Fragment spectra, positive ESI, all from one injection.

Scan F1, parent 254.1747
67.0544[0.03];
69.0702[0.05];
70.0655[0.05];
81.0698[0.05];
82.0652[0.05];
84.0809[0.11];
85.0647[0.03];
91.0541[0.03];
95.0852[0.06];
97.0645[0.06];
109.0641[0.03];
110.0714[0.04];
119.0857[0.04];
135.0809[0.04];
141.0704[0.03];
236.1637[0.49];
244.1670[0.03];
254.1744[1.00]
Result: Composition C14H24NO3+; not identified further. RT = 3.0 min.
Peak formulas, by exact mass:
67.0544 = C5H7+
69.0702 = C5H9+
70.0655 = C4H8N+
81.0698 = C6H9+
82.0652 = C5H8N+
84.0809 = C5H10N+
85.0647 = C5H9O+
91.0541 = C7H7+
95.0852 = C7H11+
97.0645 = C6H9O+
109.0641 = C7H9O+
119.0857 = C9H11+
135.0809 = C9H11O+
141.0704 = C11H9+
236.1637 = C14H22NO2+ (H2O lost)
254.1744 = C14H24NO3+ precursor

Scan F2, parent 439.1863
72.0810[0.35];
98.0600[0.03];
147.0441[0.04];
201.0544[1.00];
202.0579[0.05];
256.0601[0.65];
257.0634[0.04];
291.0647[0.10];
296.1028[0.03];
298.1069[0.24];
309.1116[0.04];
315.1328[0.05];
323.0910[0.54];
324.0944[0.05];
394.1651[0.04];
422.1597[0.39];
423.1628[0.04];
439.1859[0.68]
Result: Tentative composition C24H27N2O6+. RT = 3.0 min.
Peak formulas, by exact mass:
72.0810 = C4H10N+
201.0544 = C12H9O3+
256.0601 = C14H10NO4+
291.0647 = C18H11O4+
298.1069 = C17H16NO4+
315.1328 = C17H19N2O4+
323.0910 = C19H15O5+
394.1651 = C23H24NO5+ (CH3NO lost)
422.1597 = C24H24NO6+ (NH3 lost)
439.1859 = C24H27N2O6+ precursor

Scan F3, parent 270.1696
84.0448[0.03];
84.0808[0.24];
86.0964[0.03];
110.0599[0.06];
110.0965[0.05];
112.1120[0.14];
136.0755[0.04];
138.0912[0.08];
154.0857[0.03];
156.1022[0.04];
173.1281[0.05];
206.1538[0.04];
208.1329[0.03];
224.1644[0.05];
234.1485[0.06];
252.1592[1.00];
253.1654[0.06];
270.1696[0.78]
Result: Composition C14H24NO4+; not identified further. RT = 3.1 min.
Peak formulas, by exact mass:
84.0808 = C5H10N+
110.0599 = C6H8NO+
110.0965 = C7H12N+
112.1120 = C7H14N+
138.0912 = C8H12NO+
224.1644 = C13H22NO2+ (CH2O2 lost)
234.1485 = C14H20NO2+ (2 H2O lost)
252.1592 = C14H22NO3+ (H2O lost)
270.1696 = C14H24NO4+ precursor

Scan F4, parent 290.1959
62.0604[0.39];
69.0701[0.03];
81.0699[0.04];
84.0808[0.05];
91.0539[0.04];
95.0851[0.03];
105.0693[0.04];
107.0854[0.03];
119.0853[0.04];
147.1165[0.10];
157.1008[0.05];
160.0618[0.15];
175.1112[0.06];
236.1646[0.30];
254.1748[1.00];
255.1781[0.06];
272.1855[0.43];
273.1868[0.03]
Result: C14H28NO5+; most likely C14H27NO5 as [M+H]+. No structure assigned. RT = 3.0 min.
Peak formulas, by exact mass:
62.0604 = C2H8NO+
81.0699 = C6H9+
84.0808 = C5H10N+
105.0693 = C8H9+
119.0853 = C9H11+
147.1165 = C11H15+
157.1008 = C12H13+
175.1112 = C12H15O+
236.1646 = C14H22NO2+ (3 H2O lost)
254.1748 = C14H24NO3+ (2 H2O lost)
272.1855 = C14H26NO4+ (H2O lost)

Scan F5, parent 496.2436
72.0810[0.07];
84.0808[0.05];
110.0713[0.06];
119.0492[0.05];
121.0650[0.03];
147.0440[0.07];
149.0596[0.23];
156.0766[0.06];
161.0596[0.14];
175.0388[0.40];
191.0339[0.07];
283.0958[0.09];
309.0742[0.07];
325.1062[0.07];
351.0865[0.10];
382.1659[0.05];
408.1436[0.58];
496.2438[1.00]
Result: C27H34N3O6+; most likely C27H33N3O6 as [M+H]+. No structure assigned. RT = 2.9 min.
Peak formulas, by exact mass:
72.0810 = C4H10N+
84.0808 = C5H10N+
110.0713 = C5H8N3+
119.0492 = C8H7O+
121.0650 = C8H9O+
147.0440 = C9H7O2+
149.0596 = C9H9O2+
156.0766 = C6H10N3O2+
161.0596 = C10H9O2+
175.0388 = C10H7O3+
191.0339 = C10H7O4+
283.0958 = C17H15O4+
325.1062 = C19H17O5+
351.0865 = C20H15O6+
382.1659 = C22H24NO5+
408.1436 = C23H22NO6+ (C4H12N2 lost)
496.2438 = C27H34N3O6+ precursor
Possible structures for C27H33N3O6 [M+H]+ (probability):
0.07 COc1ccc2cc1Oc1cc(cc(OC)c1O)C=CC(=O)NCCCCNCCCNC(=O)C=C2
0.05 COc1cc2ccc1Oc1cc(cc(OC)c1O)C=CC(=O)NCCCCNCCCNC(=O)C=C2 (in silico)
0.04 COc1c2ccc(c1OC)Oc1cc(ccc1O)C=CC(=O)NCCCNCCCCNC(=O)C=C2
0.84 not listed

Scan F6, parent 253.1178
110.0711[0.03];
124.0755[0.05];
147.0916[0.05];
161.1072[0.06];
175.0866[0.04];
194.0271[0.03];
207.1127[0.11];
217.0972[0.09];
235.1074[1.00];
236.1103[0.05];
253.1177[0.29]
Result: C12H17N2O4+; most likely C12H16N2O4 as [M+H]+. No structure assigned. RT = 2.8 min.
Peak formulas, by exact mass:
124.0755 = C7H10NO+
147.0916 = C9H11N2+
161.1072 = C10H13N2+ (C2H4O4 lost)
207.1127 = C11H15N2O2+ (CH2O2 lost)
217.0972 = C12H13N2O2+ (2 H2O lost)
235.1074 = C12H15N2O3+ (H2O lost)
253.1177 = C12H17N2O4+ precursor
Possible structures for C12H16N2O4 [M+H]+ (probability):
0.32 3-ethyl-2,5-pyrazinedipropanoic acid, CCc1nc(CCC(=O)O)cnc1CCC(=O)O
0.13 Cc1nc(CCC(=O)O)c(C)nc1CCC(=O)O
0.05 OCC1Cc2nc3c(nc2CO1)C(CO)OCC3
0.50 not listed

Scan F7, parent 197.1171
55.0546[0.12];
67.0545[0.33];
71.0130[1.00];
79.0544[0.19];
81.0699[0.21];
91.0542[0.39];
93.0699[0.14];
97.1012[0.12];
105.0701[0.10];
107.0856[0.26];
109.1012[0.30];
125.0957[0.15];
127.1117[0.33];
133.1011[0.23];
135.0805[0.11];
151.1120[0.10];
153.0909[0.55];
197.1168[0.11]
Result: Composition C11H17O3+; not identified further. RT = 3.1 min.
Peak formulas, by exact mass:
55.0546 = C4H7+
67.0545 = C5H7+
71.0130 = C3H3O2+
79.0544 = C6H7+
81.0699 = C6H9+
91.0542 = C7H7+
93.0699 = C7H9+
97.1012 = C7H13+
105.0701 = C8H9+ (C3H8O3 lost)
107.0856 = C8H11+ (C3H6O3 lost)
109.1012 = C8H13+ (C3H4O3 lost)
125.0957 = C8H13O+ (C3H4O2 lost)
127.1117 = C8H15O+ (C3H2O2 lost)
133.1011 = C10H13+ (CH2O2 + H2O lost)
135.0805 = C9H11O+ (C2H6O2 lost)
151.1120 = C10H15O+ (CH2O2 lost)
153.0909 = C9H13O2+ (C2H4O lost)
197.1168 = C11H17O3+ precursor

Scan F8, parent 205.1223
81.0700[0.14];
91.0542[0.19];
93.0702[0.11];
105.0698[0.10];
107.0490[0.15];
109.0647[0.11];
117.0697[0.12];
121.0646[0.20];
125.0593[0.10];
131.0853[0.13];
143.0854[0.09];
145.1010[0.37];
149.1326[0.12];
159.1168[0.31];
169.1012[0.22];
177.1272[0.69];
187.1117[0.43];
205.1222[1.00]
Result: Composition C13H17O2+; not identified further. RT = 3.0 min.
Peak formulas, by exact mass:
81.0700 = C6H9+
91.0542 = C7H7+
93.0702 = C7H9+
105.0698 = C8H9+
107.0490 = C7H7O+ (C6H10O lost)
109.0647 = C7H9O+ (C6H8O lost)
117.0697 = C9H9+ (C4H8O2 lost)
121.0646 = C8H9O+ (C5H8O lost)
125.0593 = C7H9O2+ (C6H8 lost)
131.0853 = C10H11+ (C3H6O2 lost)
143.0854 = C11H11+ (C2H6O2 lost)
145.1010 = C11H13+ (C2H4O2 lost)
149.1326 = C11H17+ (C2O2 lost)
159.1168 = C12H15+ (CH2O2 lost)
169.1012 = C13H13+ (2 H2O lost)
177.1272 = C12H17O+ (CO lost)
187.1117 = C13H15O+ (H2O lost)
205.1222 = C13H17O2+ precursor

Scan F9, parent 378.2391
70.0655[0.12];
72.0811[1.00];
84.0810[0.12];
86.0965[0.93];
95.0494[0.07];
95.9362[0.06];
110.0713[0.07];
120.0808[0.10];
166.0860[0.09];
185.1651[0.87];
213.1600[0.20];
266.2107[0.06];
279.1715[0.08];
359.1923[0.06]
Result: C20H32N3O4+; most likely C20H31N3O4 as [M+H]+. No structure assigned. RT = 3.2 min.
Peak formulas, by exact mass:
70.0655 = C4H8N+
72.0811 = C4H10N+
84.0810 = C5H10N+
86.0965 = C5H12N+
95.0494 = C6H7O+
110.0713 = C5H8N3+
120.0808 = C8H10N+
166.0860 = C9H12NO2+
185.1651 = C10H21N2O+
213.1600 = C11H21N2O2+
266.2107 = C16H28NO2+
Possible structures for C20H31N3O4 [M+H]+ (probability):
0.44 Ile-Val-Phe, CCC(C)C(N)C(=O)NC(C(=O)NC(Cc1ccccc1)C(=O)O)C(C)C
0.04 Leu-Val-Phe, CC(C)CC(N)C(=O)NC(C(=O)NC(Cc1ccccc1)C(=O)O)C(C)C
0.03 Val-Ile-Phe, CCC(C)C(NC(=O)C(N)C(C)C)C(=O)NC(Cc1ccccc1)C(=O)O
0.49 not listed

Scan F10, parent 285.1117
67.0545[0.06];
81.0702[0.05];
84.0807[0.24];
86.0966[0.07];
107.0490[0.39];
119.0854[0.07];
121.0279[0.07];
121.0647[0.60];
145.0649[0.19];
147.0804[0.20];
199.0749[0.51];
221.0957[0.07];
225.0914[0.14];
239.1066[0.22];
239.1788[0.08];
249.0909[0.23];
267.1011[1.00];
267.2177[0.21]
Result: The ion is best explained as C17H17O4+. RT = 3.1 min.
Peak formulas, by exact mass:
67.0545 = C5H7+
81.0702 = C6H9+
107.0490 = C7H7O+
119.0854 = C9H11+
121.0279 = C7H5O2+
121.0647 = C8H9O+
145.0649 = C10H9O+
147.0804 = C10H11O+
199.0749 = C13H11O2+ (C4H6O2 lost)
221.0957 = C16H13O+ (CH2O2 + H2O lost)
225.0914 = C15H13O2+ (C2H4O2 lost)
239.1066 = C16H15O2+ (CH2O2 lost)
249.0909 = C17H13O2+ (2 H2O lost)
267.1011 = C17H15O3+ (H2O lost)

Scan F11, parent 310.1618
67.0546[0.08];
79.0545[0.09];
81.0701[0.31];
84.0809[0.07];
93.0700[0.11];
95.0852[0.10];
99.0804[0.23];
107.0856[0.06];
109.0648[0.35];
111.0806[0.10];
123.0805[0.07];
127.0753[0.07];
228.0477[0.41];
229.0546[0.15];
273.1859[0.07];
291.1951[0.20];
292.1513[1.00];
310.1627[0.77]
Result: C14H25NNaO5+; most likely C14H25NO5 as [M+Na]+. No structure assigned. This ion alone may not settle the call. RT = 3.1 min.
Peak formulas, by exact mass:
67.0546 = C5H7+
79.0545 = C6H7+
81.0701 = C6H9+
84.0809 = C5H10N+
93.0700 = C7H9+
95.0852 = C7H11+
99.0804 = C6H11O+
107.0856 = C8H11+
109.0648 = C7H9O+
111.0806 = C7H11O+
123.0805 = C8H11O+
127.0753 = C7H11O2+
292.1513 = C14H23NNaO4+ (H2O lost)
310.1627 = C14H25NNaO5+ precursor

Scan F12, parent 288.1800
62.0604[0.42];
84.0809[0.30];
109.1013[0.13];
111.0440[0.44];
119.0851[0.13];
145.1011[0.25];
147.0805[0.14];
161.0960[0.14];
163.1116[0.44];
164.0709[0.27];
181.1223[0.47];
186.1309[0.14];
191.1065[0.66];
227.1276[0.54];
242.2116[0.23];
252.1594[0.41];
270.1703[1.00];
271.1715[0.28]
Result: C14H26NO5+; most likely C14H25NO5 as [M+H]+. No structure assigned. RT = 3.1 min.
Peak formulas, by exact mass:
62.0604 = C2H8NO+
84.0809 = C5H10N+
109.1013 = C8H13+
111.0440 = C6H7O2+
119.0851 = C9H11+
145.1011 = C11H13+
147.0805 = C10H11O+
161.0960 = C11H13O+
163.1116 = C11H15O+
181.1223 = C11H17O2+
191.1065 = C12H15O2+ (C2H11NO3 lost)
227.1276 = C12H19O4+ (C2H7NO lost)
252.1594 = C14H22NO3+ (2 H2O lost)
270.1703 = C14H24NO4+ (H2O lost)
Possible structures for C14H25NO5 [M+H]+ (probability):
0.31 O=C(O)CCCCCCCC(=O)CCC(=O)NCCO
0.69 not listed

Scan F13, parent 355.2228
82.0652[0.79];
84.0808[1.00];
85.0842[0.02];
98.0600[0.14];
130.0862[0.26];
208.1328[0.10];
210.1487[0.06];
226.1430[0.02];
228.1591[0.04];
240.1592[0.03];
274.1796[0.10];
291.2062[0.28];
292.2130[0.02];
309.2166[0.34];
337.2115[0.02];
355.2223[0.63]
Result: Tentative composition C18H31N2O5+. This ion alone may not settle the call. RT = 2.8 min.
Peak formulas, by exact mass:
82.0652 = C5H8N+
84.0808 = C5H10N+
98.0600 = C5H8NO+
130.0862 = C6H12NO2+
208.1328 = C12H18NO2+
210.1487 = C12H20NO2+
274.1796 = C17H24NO2+ (CH7NO3 lost)
291.2062 = C17H27N2O2+ (CH2O2 + H2O lost)
309.2166 = C17H29N2O3+ (CH2O2 lost)
355.2223 = C18H31N2O5+ precursor

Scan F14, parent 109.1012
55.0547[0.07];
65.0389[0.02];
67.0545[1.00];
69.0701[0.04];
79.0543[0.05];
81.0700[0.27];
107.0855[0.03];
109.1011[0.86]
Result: Composition C8H13+; not identified further. RT = 3.0 min.
Peak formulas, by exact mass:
55.0547 = C4H7+ (C4H6 lost)
67.0545 = C5H7+ (C3H6 lost)
79.0543 = C6H7+ (C2H6 lost)
81.0700 = C6H9+ (C2H4 lost)
109.1011 = C8H13+ precursor

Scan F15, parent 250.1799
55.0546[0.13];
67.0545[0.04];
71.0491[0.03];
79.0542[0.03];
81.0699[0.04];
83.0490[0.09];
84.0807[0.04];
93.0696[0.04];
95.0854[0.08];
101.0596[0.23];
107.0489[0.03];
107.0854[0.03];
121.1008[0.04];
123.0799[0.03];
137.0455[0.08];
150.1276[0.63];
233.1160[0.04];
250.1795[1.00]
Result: Composition C15H24NO2+; not identified further. RT = 2.9 min.
Peak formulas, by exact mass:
55.0546 = C4H7+
67.0545 = C5H7+
71.0491 = C4H7O+
79.0542 = C6H7+
81.0699 = C6H9+
83.0490 = C5H7O+
84.0807 = C5H10N+
93.0696 = C7H9+
95.0854 = C7H11+
101.0596 = C5H9O2+
107.0489 = C7H7O+
107.0854 = C8H11+
121.1008 = C9H13+
123.0799 = C8H11O+
150.1276 = C10H16N+
250.1795 = C15H24NO2+ precursor

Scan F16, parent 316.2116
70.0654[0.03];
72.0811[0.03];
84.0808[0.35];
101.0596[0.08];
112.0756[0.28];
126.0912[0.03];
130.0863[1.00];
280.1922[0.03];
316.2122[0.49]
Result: C16H30NO5+; most likely C16H29NO5 as [M+H]+. No structure assigned. RT = 2.9 min.
Peak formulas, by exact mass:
84.0808 = C5H10N+
101.0596 = C5H9O2+
112.0756 = C6H10NO+
130.0863 = C6H12NO2+
316.2122 = C16H30NO5+ precursor

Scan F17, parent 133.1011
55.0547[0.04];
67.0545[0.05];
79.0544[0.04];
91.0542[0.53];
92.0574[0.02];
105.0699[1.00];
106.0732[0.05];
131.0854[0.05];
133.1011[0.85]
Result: Composition C10H13+; not identified further. RT = 3.2 min.
Peak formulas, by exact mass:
67.0545 = C5H7+ (C5H6 lost)
91.0542 = C7H7+ (C3H6 lost)
105.0699 = C8H9+ (C2H4 lost)
133.1011 = C10H13+ precursor

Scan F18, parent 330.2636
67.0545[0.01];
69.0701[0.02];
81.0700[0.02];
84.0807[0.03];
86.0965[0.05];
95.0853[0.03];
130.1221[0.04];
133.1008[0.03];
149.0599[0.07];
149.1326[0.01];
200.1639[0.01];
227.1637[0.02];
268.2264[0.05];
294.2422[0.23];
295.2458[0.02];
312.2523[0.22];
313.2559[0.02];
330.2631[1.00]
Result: C18H36NO4+; most likely C18H35NO4 as [M+H]+. No structure assigned. RT = 3.1 min.
Peak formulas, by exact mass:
67.0545 = C5H7+
69.0701 = C5H9+
81.0700 = C6H9+
84.0807 = C5H10N+
86.0965 = C5H12N+
95.0853 = C7H11+
130.1221 = C7H16NO+
133.1008 = C10H13+
149.0599 = C9H9O2+
149.1326 = C11H17+
200.1639 = C11H22NO2+
227.1637 = C13H23O3+
268.2264 = C16H30NO2+ (C2H6O2 lost)
294.2422 = C18H32NO2+ (2 H2O lost)
312.2523 = C18H34NO3+ (H2O lost)
330.2631 = C18H36NO4+ precursor
Possible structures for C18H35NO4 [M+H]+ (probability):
0.06 CC1NC(CCCCCCCCCC(O)CC(=O)O)CCC1O
0.04 CC(O)C1CCC(CCCCCCCCCC(O)CC(=O)O)N1
0.90 not listed

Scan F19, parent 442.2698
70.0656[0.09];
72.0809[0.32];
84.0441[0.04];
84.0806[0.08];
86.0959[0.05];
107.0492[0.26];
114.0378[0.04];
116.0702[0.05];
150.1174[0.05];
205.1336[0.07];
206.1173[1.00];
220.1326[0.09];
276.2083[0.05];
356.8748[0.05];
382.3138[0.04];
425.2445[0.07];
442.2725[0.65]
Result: C25H36N3O4+; most likely C25H35N3O4 as [M+H]+. No structure assigned. RT = 2.8 min.
Peak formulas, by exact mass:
70.0656 = C4H8N+
72.0809 = C4H10N+
84.0441 = C4H6NO+
84.0806 = C5H10N+
86.0959 = C5H12N+
107.0492 = C7H7O+
116.0702 = C5H10NO2+
205.1336 = C12H17N2O+
206.1173 = C12H16NO2+
220.1326 = C13H18NO2+
425.2445 = C25H33N2O4+ (NH3 lost)
442.2725 = C25H36N3O4+ precursor
Possible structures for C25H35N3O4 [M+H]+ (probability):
0.17 NCCCCN(CCCNC(=O)CCc1ccc(O)cc1)C(=O)CCc1ccc(O)cc1 (in silico)
0.03 O=C(CCc1ccc(O)cc1)NCCCCNCCCNC(=O)CCc1ccc(O)cc1 (in silico)
0.80 not listed

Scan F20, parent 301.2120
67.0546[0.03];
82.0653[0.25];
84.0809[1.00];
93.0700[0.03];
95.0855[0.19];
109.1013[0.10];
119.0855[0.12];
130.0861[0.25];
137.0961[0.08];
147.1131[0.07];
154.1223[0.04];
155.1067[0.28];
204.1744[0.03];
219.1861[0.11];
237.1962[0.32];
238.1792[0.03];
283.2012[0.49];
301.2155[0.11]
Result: C15H29N2O4+; most likely C15H28N2O4 as [M+H]+. No structure assigned. RT = 3.0 min.
Peak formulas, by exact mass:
82.0653 = C5H8N+
84.0809 = C5H10N+
95.0855 = C7H11+
109.1013 = C8H13+
119.0855 = C9H11+
130.0861 = C6H12NO2+
137.0961 = C9H13O+
147.1131 = C6H15N2O2+
155.1067 = C9H15O2+
219.1861 = C14H23N2+ (CH6O4 lost)
237.1962 = C14H25N2O+ (CH2O2 + H2O lost)
283.2012 = C15H27N2O3+ (H2O lost)
301.2155 = C15H29N2O4+ precursor

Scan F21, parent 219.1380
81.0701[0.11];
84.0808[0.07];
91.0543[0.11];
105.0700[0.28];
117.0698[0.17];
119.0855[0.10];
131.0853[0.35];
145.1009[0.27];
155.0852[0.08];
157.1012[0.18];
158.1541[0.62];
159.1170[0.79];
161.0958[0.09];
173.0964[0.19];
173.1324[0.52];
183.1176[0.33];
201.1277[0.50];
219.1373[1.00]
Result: Composition C14H19O2+; not identified further. RT = 2.8 min.
Peak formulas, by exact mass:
81.0701 = C6H9+
91.0543 = C7H7+
105.0700 = C8H9+
117.0698 = C9H9+
119.0855 = C9H11+
131.0853 = C10H11+ (C4H8O2 lost)
145.1009 = C11H13+ (C3H6O2 lost)
155.0852 = C12H11+ (C2H8O2 lost)
157.1012 = C12H13+ (C2H6O2 lost)
159.1170 = C12H15+ (C2H4O2 lost)
161.0958 = C11H13O+ (C3H6O lost)
173.0964 = C12H13O+ (C2H6O lost)
173.1324 = C13H17+ (CH2O2 lost)
183.1176 = C14H15+ (2 H2O lost)
201.1277 = C14H17O+ (H2O lost)
219.1373 = C14H19O2+ precursor

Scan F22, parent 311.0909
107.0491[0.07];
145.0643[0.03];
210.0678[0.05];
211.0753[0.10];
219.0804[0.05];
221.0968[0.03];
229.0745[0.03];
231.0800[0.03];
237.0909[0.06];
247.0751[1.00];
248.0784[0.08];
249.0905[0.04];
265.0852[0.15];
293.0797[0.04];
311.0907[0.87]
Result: C18H15O5+; most likely C18H14O5 as [M+H]+. No structure assigned. RT = 3.2 min.
Peak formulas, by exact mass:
107.0491 = C7H7O+
211.0753 = C14H11O2+
219.0804 = C16H11O+ (C2H4O4 lost)
237.0909 = C16H13O2+ (C2H2O3 lost)
247.0751 = C17H11O2+ (CH2O2 + H2O lost)
249.0905 = C17H13O2+ (CH2O3 lost)
265.0852 = C17H13O3+ (CH2O2 lost)
311.0907 = C18H15O5+ precursor

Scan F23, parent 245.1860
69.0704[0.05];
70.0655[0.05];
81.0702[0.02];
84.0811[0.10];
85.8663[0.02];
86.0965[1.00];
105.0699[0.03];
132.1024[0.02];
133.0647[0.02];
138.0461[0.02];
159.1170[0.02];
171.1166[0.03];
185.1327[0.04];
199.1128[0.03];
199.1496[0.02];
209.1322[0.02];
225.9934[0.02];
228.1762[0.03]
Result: C12H25N2O3+; most likely C12H24N2O3 as [M+H]+. No structure assigned. Likely class: Carboxylic acids and derivatives. RT = 3.1 min.
Peak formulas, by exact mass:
69.0704 = C5H9+
70.0655 = C4H8N+
84.0811 = C5H10N+
86.0965 = C5H12N+

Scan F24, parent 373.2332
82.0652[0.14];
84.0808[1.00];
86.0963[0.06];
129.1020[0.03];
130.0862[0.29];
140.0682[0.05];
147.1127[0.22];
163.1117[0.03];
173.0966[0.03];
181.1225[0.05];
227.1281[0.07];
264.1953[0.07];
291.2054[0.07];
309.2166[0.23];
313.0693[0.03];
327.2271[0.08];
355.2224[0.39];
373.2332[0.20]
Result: C18H33N2O6+; most likely C18H32N2O6 as [M+H]+. No structure assigned. RT = 2.9 min.
Peak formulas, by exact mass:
82.0652 = C5H8N+
84.0808 = C5H10N+
86.0963 = C5H12N+
130.0862 = C6H12NO2+
147.1127 = C6H15N2O2+
181.1225 = C11H17O2+
227.1281 = C12H19O4+
264.1953 = C16H26NO2+
291.2054 = C17H27N2O2+ (CH6O4 lost)
309.2166 = C17H29N2O3+ (CH2O2 + H2O lost)
327.2271 = C17H31N2O4+ (CH2O2 lost)
355.2224 = C18H31N2O5+ (H2O lost)
373.2332 = C18H33N2O6+ precursor

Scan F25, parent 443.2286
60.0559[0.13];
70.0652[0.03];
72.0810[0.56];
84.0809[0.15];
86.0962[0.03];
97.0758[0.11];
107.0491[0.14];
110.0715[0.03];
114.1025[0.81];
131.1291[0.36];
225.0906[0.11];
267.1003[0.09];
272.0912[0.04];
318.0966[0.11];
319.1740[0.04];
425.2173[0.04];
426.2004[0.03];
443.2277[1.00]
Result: C23H31N4O5+; most likely C23H30N4O5 as [M+H]+. No structure assigned. RT = 3.1 min.
Peak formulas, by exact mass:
70.0652 = C4H8N+
72.0810 = C4H10N+
84.0809 = C5H10N+
97.0758 = C5H9N2+
107.0491 = C7H7O+
114.1025 = C5H12N3+
131.1291 = C5H15N4+
225.0906 = C15H13O2+
272.0912 = C15H14NO4+
318.0966 = C14H14N4O5+•
425.2173 = C23H29N4O4+ (H2O lost)
426.2004 = C23H28N3O5+ (NH3 lost)
443.2277 = C23H31N4O5+ precursor

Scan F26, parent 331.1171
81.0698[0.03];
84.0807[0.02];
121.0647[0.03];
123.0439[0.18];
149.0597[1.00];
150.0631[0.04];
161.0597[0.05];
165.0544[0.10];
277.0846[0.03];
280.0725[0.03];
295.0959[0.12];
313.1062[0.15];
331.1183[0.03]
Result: C18H19O6+; most likely C18H18O6 as [M+H]+. No structure assigned. RT = 3.0 min.
Peak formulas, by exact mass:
123.0439 = C7H7O2+
149.0597 = C9H9O2+
161.0597 = C10H9O2+
165.0544 = C9H9O3+
295.0959 = C18H15O4+ (2 H2O lost)
313.1062 = C18H17O5+ (H2O lost)
331.1183 = C18H19O6+ precursor
Possible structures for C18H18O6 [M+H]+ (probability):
0.13 3,4-bis[(3,4-dihydroxyphenyl)methyl]oxolan-2-one, O=C1OCC(Cc2ccc(O)c(O)c2)C1Cc1ccc(O)c(O)c1
0.06 O=C1OCC(Cc2cc(O)cc(O)c2)C1Cc1cc(O)cc(O)c1 (in silico)
0.81 not listed

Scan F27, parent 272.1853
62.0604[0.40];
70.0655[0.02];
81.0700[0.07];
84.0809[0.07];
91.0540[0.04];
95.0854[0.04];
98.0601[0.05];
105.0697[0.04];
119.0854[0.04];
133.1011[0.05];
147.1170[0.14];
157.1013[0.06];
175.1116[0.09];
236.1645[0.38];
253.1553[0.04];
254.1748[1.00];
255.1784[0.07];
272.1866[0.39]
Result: Composition C14H26NO4+; not identified further. RT = 3.0 min.
Peak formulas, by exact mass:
62.0604 = C2H8NO+
81.0700 = C6H9+
84.0809 = C5H10N+
95.0854 = C7H11+
98.0601 = C5H8NO+
105.0697 = C8H9+
119.0854 = C9H11+
133.1011 = C10H13+
147.1170 = C11H15+
157.1013 = C12H13+
175.1116 = C12H15O+ (C2H11NO3 lost)
236.1645 = C14H22NO2+ (2 H2O lost)
254.1748 = C14H24NO3+ (H2O lost)
272.1866 = C14H26NO4+ precursor

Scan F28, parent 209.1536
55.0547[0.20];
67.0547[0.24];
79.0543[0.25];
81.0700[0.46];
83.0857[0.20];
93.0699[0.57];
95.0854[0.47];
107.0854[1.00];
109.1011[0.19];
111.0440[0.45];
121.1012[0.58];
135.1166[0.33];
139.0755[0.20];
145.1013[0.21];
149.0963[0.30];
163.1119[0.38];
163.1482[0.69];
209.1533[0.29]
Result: Composition C13H21O2+; not identified further. RT = 2.9 min.
Peak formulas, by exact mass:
55.0547 = C4H7+
67.0547 = C5H7+
79.0543 = C6H7+
81.0700 = C6H9+
83.0857 = C6H11+
93.0699 = C7H9+
95.0854 = C7H11+
107.0854 = C8H11+
109.1011 = C8H13+
111.0440 = C6H7O2+ (C7H14 lost)
121.1012 = C9H13+ (C4H8O2 lost)
135.1166 = C10H15+ (C3H6O2 lost)
139.0755 = C8H11O2+ (C5H10 lost)
145.1013 = C11H13+ (C2H8O2 lost)
149.0963 = C10H13O+ (C3H8O lost)
163.1119 = C11H15O+ (C2H6O lost)
163.1482 = C12H19+ (CH2O2 lost)
209.1533 = C13H21O2+ precursor

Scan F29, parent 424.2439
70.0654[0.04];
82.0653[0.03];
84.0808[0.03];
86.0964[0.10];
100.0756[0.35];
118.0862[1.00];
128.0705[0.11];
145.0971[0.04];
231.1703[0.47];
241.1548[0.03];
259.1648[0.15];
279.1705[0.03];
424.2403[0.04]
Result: C21H34N3O6+; most likely C21H33N3O6 as [M+H]+. No structure assigned. Likely class: Carboxylic acids and derivatives. RT = 2.9 min.
Peak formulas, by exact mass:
70.0654 = C4H8N+
86.0964 = C5H12N+
100.0756 = C5H10NO+
118.0862 = C5H12NO2+
128.0705 = C6H10NO2+
231.1703 = C11H23N2O3+
259.1648 = C12H23N2O4+
424.2403 = C21H34N3O6+ precursor

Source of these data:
Source: Mus musculus
Instrument: Q Exactive
Latitude and longitude as deposited: 42.06 N, 87.67 W
Material: stool
Strain: C57BL/6N
Sleep: ad libitum
Time: post stress
Method: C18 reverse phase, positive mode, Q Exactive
Extract: methanol-water (1:1)
Treatment: MV
Title: ONR Primary - Stool
